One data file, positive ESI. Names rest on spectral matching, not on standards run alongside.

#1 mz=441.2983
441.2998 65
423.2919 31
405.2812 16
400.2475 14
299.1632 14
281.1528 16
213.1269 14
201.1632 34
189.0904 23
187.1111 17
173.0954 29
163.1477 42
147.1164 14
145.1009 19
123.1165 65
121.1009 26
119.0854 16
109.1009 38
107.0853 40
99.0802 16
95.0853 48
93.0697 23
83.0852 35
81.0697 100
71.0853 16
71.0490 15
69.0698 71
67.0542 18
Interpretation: Composition C28H41O4+; not identified further. Eluted at 366 s.
Annotated peaks: m/z 441.2998 precursor | m/z 299.1632 C19H23O3+ | m/z 281.1528 C19H21O2+ | m/z 213.1269 C15H17O+ | m/z 201.1632 C15H21+ | m/z 189.0904 C12H13O2+ | m/z 187.1111 C13H15O+ | m/z 173.0954 C12H13O+ | m/z 163.1477 C12H19+ | m/z 147.1164 C11H15+ | m/z 145.1009 C11H13+ | m/z 123.1165 C9H15+ | m/z 119.0854 C9H11+ | m/z 109.1009 C8H13+ | m/z 107.0853 C8H11+ | m/z 99.0802 C6H11O+ | m/z 95.0853 C7H11+ | m/z 93.0697 C7H9+ | m/z 83.0852 C6H11+ | m/z 81.0697 C6H9+ | m/z 71.0853 C5H11+ | m/z 71.0490 C4H7O+ | m/z 69.0698 C5H9+ | m/z 67.0542 C5H7+

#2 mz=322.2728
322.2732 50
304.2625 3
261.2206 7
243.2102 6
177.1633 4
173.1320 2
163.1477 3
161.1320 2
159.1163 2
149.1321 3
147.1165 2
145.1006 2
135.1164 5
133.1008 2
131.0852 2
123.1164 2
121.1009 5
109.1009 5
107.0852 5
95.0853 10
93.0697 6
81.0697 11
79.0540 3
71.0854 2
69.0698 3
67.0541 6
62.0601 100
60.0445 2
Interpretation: Composition C20H36NO2+; not identified further. Eluted at 367 s.
Annotated peaks: m/z 322.2732 precursor | m/z 261.2206 C18H29O+ | m/z 243.2102 C18H27+ | m/z 135.1164 C10H15+ | m/z 109.1009 C8H13+ | m/z 107.0852 C8H11+ | m/z 95.0853 C7H11+ | m/z 93.0697 C7H9+ | m/z 81.0697 C6H9+ | m/z 67.0541 C5H7+ | m/z 62.0601 C2H8NO+

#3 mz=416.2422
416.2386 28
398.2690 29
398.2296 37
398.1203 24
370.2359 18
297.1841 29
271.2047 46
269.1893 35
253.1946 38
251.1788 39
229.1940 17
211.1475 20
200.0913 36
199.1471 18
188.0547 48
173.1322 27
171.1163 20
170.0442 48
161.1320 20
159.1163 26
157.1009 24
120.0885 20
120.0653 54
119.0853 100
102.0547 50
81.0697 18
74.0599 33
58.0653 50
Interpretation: C24H34NO5+; most likely C24H33NO5 as [M+H]+. No structure assigned. Eluted at 368 s.
Annotated peaks: m/z 416.2386 precursor | m/z 370.2359 C23H32NO3+ | m/z 297.1841 C20H25O2+ | m/z 271.2047 C19H27O+ | m/z 269.1893 C19H25O+ | m/z 253.1946 C19H25+ | m/z 251.1788 C19H23+ | m/z 229.1940 C17H25+ | m/z 211.1475 C16H19+ | m/z 200.0913 C9H14NO4+ | m/z 199.1471 C15H19+ | m/z 188.0547 C7H10NO5+ | m/z 173.1322 C13H17+ | m/z 171.1163 C13H15+ | m/z 170.0442 C7H8NO4+ | m/z 161.1320 C12H17+ | m/z 159.1163 C12H15+ | m/z 157.1009 C12H13+ | m/z 120.0653 C4H10NO3+ | m/z 119.0853 C9H11+ | m/z 102.0547 C4H8NO2+ | m/z 81.0697 C6H9+ | m/z 74.0599 C3H8NO+ | m/z 58.0653 C3H8N+

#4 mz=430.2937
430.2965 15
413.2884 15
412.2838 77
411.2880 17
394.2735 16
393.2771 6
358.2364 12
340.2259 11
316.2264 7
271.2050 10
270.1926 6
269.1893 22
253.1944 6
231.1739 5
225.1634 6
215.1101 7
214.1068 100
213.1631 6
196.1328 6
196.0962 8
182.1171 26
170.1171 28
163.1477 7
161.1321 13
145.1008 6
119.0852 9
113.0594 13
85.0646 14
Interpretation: Level 3: C26H39NO4 | [M+H]+ | C1(C)CC(C)C2C(C=CC(C3(C)OC3C)C2C(=O)c2c(O)c(C(C)CC)n(C)c2O)C1 or isomer. Eluted at 368 s.
Annotated peaks: m/z 430.2965 precursor | m/z 412.2838 C26H38NO3+ | m/z 394.2735 C26H36NO2+ | m/z 358.2364 C22H32NO3+ | m/z 340.2259 C22H30NO2+ | m/z 316.2264 C20H30NO2+ | m/z 231.1739 C16H23O+ | m/z 225.1634 C17H21+ | m/z 214.1068 C10H16NO4+ | m/z 213.1631 C16H21+ | m/z 196.1328 C11H18NO2+ | m/z 196.0962 C10H14NO3+ | m/z 182.1171 C10H16NO2+ | m/z 170.1171 C9H16NO2+ | m/z 163.1477 C12H19+ | m/z 161.1321 C12H17+ | m/z 145.1008 C11H13+ | m/z 119.0852 C9H11+

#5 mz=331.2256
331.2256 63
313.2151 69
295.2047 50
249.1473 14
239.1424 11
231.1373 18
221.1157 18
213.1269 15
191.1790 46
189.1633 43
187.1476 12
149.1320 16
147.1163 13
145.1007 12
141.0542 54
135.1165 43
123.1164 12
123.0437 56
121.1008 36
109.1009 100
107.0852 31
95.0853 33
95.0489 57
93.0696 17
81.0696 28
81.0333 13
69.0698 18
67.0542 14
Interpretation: C21H31O3+; most likely C21H30O3 as [M+H]+. No structure assigned. Eluted at 369 s.
Annotated peaks: m/z 331.2256 precursor | m/z 313.2151 C21H29O2+ | m/z 295.2047 C21H27O+ | m/z 249.1473 C15H21O3+ | m/z 231.1373 C15H19O2+ | m/z 221.1157 C13H17O3+ | m/z 213.1269 C15H17O+ | m/z 191.1790 C14H23+ | m/z 189.1633 C14H21+ | m/z 187.1476 C14H19+ | m/z 149.1320 C11H17+ | m/z 147.1163 C11H15+ | m/z 145.1007 C11H13+ | m/z 141.0542 C7H9O3+ | m/z 135.1165 C10H15+ | m/z 123.1164 C9H15+ | m/z 123.0437 C7H7O2+ | m/z 109.1009 C8H13+ | m/z 107.0852 C8H11+ | m/z 95.0853 C7H11+ | m/z 95.0489 C6H7O+ | m/z 93.0696 C7H9+ | m/z 81.0696 C6H9+ | m/z 81.0333 C5H5O+ | m/z 69.0698 C5H9+ | m/z 67.0542 C5H7+

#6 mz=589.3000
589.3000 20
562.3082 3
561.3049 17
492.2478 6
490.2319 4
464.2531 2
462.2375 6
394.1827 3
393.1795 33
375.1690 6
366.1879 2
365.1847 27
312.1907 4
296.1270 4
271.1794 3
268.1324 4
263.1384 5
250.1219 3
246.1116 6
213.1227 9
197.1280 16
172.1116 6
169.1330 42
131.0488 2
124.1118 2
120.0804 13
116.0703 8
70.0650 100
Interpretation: C33H41N4O6+; most likely C33H40N4O6 as [M+H]+. No structure assigned. Eluted at 370 s.
Structure candidates for C33H40N4O6 [M+H]+, most likely first: 0.21 CC(C)C1NC(=O)C2CCCN2C(=O)C(Cc2ccccc2)NC(=O)C(Cc2ccccc2)OC(=O)C2CCCN2C1=O (in silico) | 0.79 not listed
Annotated peaks: m/z 589.3000 precursor | m/z 561.3049 C32H41N4O5+ | m/z 492.2478 C28H34N3O5+ | m/z 462.2375 C27H32N3O4+ | m/z 393.1795 C23H25N2O4+ | m/z 375.1690 C23H23N2O3+ | m/z 365.1847 C22H25N2O3+ | m/z 268.1324 C17H18NO2+ | m/z 263.1384 C14H19N2O3+ | m/z 246.1116 C14H16NO3+ | m/z 213.1227 C10H17N2O3+ | m/z 197.1280 C10H17N2O2+ | m/z 172.1116 C12H14N+ | m/z 169.1330 C9H17N2O+ | m/z 120.0804 C8H10N+ | m/z 116.0703 C5H10NO2+ | m/z 70.0650 C4H8N+

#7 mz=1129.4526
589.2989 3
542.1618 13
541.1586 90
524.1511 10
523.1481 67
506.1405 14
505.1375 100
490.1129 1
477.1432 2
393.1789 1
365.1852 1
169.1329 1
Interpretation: Unknown. Eluted at 371 s.

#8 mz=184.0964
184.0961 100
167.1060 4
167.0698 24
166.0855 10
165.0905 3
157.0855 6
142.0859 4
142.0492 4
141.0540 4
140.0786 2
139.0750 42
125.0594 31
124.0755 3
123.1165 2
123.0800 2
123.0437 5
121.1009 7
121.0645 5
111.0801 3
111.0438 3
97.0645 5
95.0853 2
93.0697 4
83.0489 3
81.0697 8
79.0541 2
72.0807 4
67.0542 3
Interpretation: C9H14NO3+; most likely C9H13NO3 as [M+H]+. No structure assigned. Eluted at 373 s.
Structure candidates for C9H13NO3 [M+H]+, most likely first: 0.20 3-Aipta, CC(=O)C1=C(O)C(C(C)C)NC1=O | 0.80 not listed
Annotated peaks: m/z 184.0961 precursor | m/z 167.0698 C9H11O3+ | m/z 166.0855 C9H12NO2+ | m/z 157.0855 C8H13O3+ | m/z 142.0859 C7H12NO2+ | m/z 142.0492 C6H8NO3+ | m/z 141.0540 C7H9O3+ | m/z 139.0750 C8H11O2+ | m/z 125.0594 C7H9O2+ | m/z 124.0755 C7H10NO+ | m/z 123.0800 C8H11O+ | m/z 123.0437 C7H7O2+ | m/z 121.0645 C8H9O+ | m/z 111.0801 C7H11O+ | m/z 111.0438 C6H7O2+ | m/z 97.0645 C6H9O+ | m/z 95.0853 C7H11+ | m/z 93.0697 C7H9+ | m/z 83.0489 C5H7O+ | m/z 81.0697 C6H9+ | m/z 79.0541 C6H7+ | m/z 72.0807 C4H10N+ | m/z 67.0542 C5H7+

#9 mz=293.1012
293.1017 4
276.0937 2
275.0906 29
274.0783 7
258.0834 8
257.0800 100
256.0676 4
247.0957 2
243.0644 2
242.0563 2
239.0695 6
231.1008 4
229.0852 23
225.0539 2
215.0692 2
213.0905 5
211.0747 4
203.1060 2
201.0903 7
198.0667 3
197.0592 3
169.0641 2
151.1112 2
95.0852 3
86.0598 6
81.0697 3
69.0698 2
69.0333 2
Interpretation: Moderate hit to Altenuene, COc1cc(O)c2c(c1)C1=CC(O)C(O)CC1(C)OC2=O; C15H16O6 as [M+H]+. The formula is firmer than the structure. Eluted at 375 s.
Annotated peaks: m/z 293.1017 precursor | m/z 275.0906 C15H15O5+ | m/z 257.0800 C15H13O4+ | m/z 239.0695 C15H11O3+ | m/z 231.1008 C14H15O3+ | m/z 229.0852 C14H13O3+ | m/z 225.0539 C14H9O3+ | m/z 215.0692 C13H11O3+ | m/z 213.0905 C14H13O2+ | m/z 211.0747 C14H11O2+ | m/z 203.1060 C13H15O2+ | m/z 201.0903 C13H13O2+ | m/z 197.0592 C13H9O2+ | m/z 169.0641 C12H9O+ | m/z 69.0333 C4H5O+

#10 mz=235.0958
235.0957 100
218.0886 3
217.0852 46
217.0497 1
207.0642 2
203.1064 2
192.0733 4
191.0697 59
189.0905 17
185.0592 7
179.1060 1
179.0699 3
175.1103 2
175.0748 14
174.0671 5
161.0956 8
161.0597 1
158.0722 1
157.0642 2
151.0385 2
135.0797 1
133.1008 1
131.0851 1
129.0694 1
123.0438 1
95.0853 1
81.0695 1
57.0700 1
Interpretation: C13H15O4+; most likely C13H14O4 as [M+H]+. No structure assigned. Eluted at 376 s.
Annotated peaks: m/z 235.0957 precursor | m/z 217.0852 C13H13O3+ | m/z 191.0697 C11H11O3+ | m/z 189.0905 C12H13O2+ | m/z 185.0592 C12H9O2+ | m/z 179.0699 C10H11O3+ | m/z 175.0748 C11H11O2+ | m/z 161.0956 C11H13O+

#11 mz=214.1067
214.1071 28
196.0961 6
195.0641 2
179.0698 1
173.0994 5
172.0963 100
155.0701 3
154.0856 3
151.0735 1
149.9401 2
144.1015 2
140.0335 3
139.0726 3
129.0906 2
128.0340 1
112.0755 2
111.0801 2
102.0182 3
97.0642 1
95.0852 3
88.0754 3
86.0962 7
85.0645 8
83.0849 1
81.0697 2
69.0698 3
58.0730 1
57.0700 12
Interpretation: Composition C10H16NO4+; not identified further. Eluted at 378 s.
Annotated peaks: m/z 214.1071 precursor | m/z 196.0961 C10H14NO3+ | m/z 172.0963 C8H14NO3+ | m/z 86.0962 C5H12N+ | m/z 85.0645 C5H9O+ | m/z 57.0700 C4H9+

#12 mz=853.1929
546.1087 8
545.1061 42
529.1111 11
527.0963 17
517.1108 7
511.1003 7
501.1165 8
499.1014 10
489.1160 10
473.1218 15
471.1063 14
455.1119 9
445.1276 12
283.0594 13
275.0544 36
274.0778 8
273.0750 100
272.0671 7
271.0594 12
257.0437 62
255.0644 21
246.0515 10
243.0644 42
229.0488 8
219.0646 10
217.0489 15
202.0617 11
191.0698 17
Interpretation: Unknown. Eluted at 378 s.

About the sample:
Source: Alternaria
Acquired on: Q Exactive
Sample metadata: extract: ethyl acetate; material: fungal culture extract; time: 3 weeks; method: C18 reverse phase, positive ESI, Q Exactive
Data set: Chemical and Genetic Fungal Diversity
Tags: LCMS, ALTERNARIA
Accession: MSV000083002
